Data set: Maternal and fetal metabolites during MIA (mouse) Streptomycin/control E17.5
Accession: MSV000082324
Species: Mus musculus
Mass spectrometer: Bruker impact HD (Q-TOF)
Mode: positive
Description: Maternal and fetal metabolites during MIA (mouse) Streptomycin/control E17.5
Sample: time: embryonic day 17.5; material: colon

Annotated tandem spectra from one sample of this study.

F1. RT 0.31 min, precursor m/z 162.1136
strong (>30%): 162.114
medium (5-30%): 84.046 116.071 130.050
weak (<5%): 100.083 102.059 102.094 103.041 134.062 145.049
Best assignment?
The ion is C7H16NO3+. Confidence 0.99.

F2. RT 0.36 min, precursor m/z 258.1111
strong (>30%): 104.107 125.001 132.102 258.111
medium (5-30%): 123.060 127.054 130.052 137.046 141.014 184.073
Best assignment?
Fragment formulas: 132.102 C6H14NO2+, 125.001 C2H6O4P+, 104.107 C5H14NO+. The ion is C8H21NO6P+. Confidence 0.92.

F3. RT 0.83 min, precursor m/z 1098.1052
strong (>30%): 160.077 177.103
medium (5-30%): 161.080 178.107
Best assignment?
Unknown.

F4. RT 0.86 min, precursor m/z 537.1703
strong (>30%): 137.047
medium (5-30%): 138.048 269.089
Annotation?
The ion is C20H25N8O10+. Confidence 0.91.
Structure candidates for C10H12N4O5 [2M+H]+, most likely first: 0.30 Inosine, O=c1nc[nH]c2c1ncn2C1OC(CO)C(O)C1O; 0.70 something else

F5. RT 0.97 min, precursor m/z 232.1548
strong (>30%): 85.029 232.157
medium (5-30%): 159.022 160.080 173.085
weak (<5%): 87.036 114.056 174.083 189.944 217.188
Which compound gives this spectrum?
Fragment formulas: 114.056 C5H8NO2+, 85.029 C4H5O2+. The ion is C11H22NO4+. Confidence 0.98.

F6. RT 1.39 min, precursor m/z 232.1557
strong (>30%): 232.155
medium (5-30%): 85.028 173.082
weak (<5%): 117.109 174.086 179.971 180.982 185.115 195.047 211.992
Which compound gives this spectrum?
Assigned ions: 173.082 C8H13O4+, 85.028 C4H5O2+. The ion is C11H22NO4+. Confidence 0.98.

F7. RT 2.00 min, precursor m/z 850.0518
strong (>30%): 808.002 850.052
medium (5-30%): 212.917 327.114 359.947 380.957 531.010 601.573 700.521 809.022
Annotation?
Not annotated.

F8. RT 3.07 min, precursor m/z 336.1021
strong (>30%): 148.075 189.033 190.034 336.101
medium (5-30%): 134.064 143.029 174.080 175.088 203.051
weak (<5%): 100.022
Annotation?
Fragments: 190.034 C10H8NOS+, 189.033 C6H9N2O3S+, 143.029 C5H7N2OS+. Likely formula C15H17N3O4S ([M+H]+, ion C15H18N3O4S+). Confidence 0.94.
Structure candidates for C15H17N3O4S [M+H]+, most likely first: 0.22 O=C(O)CNC(=O)C1CSC(Cc2c[nH]c3ccc(O)cc23)N1 (in silico); 0.78 something else

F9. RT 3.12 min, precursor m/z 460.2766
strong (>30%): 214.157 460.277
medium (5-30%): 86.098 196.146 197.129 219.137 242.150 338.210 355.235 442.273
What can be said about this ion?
Fragment formulas: 442.273 C20H36N5O6+, 355.235 C17H31N4O4+, 242.150 C11H20N3O3+, 214.157 C10H20N3O2+, 197.129 C10H17N2O2+, 86.098 C5H12N+. Likely formula C20H37N5O7 ([M+H]+, ion C20H38N5O7+). Confidence 0.96.

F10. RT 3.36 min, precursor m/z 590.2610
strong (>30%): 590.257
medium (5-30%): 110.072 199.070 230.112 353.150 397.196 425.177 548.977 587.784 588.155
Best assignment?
Not annotated.

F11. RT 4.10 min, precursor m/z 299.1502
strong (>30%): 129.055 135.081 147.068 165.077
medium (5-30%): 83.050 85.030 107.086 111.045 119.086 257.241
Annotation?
Fragment formulas: 165.077 C6H13O5+, 135.081 C9H11O+, 129.055 C6H9O3+. Likely formula C15H22O6 ([M+H]+, ion C15H23O6+). Confidence 0.92.
Structure candidates for C15H22O6 [M+H]+, most likely first: 0.08 Cc1ccc(C2OCC(O)C(C(O)C(O)CO)O2)cc1C; 0.08 Cc1ccc(C2OC(CO)C(O)C(C(O)CO)O2)cc1C; 0.06 Cc1ccc(C2OCC(O)C(C(O)C(O)CO)O2)c(C)c1; 0.78 something else

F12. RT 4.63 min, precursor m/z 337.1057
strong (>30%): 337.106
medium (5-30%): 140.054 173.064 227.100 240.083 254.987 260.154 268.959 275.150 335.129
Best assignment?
Unknown.
